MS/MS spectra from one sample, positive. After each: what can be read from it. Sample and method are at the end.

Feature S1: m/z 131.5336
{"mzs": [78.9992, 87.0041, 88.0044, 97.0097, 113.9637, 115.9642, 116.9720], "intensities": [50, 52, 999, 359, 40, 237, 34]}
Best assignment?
Not annotated. Elutes at 7.2 min.

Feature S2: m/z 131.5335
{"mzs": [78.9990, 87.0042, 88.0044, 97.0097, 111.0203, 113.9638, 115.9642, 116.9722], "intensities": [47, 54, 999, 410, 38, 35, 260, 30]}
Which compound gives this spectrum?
Not annotated. Elutes at 7.4 min.

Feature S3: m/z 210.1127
{"mzs": [168.1020, 196.0969, 210.1123], "intensities": [675, 999, 390], "ann": ["C9H14NO2+ (C2H2O lost)", "C10H14NO3+ (CH2 lost)", "precursor"]}
Annotation?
Likely formula C11H15NO3 ([M+H]+, ion C11H16NO3+). Elutes at 7.6 min.

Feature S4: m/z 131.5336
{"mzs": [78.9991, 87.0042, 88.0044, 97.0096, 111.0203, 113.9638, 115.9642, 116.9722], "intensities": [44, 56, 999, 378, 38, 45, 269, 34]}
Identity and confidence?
Unknown. Elutes at 7.8 min.

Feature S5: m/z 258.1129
{"mzs": [198.0915, 216.1022, 216.1234, 234.9520, 244.0972, 258.1128], "intensities": [219, 844, 36, 36, 999, 628], "ann": ["C13H12NO+ (C2H4O2 lost)", "C13H14NO2+ (C2H2O lost)", "", "", "C14H14NO3+ (CH2 lost)", "precursor"]}
What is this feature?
Likely formula C15H15NO3 ([M+H]+, ion C15H16NO3+). Elutes at 8.6 min.

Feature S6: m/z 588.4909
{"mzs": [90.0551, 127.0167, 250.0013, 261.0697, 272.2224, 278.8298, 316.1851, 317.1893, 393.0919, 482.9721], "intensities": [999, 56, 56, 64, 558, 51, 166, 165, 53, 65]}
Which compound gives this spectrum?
No annotation. Elutes at 11.0 min.

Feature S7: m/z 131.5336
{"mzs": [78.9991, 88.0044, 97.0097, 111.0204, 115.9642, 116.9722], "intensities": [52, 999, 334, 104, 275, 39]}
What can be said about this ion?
No confident match or formula. Elutes at 11.0 min.

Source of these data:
Instrument: Q Exactive
Run details: material: Fries; extract: methanol-water 1:1; method: reverse phase C18, positive ESI, Q Exactive
Study: Burger ingredients common human diet
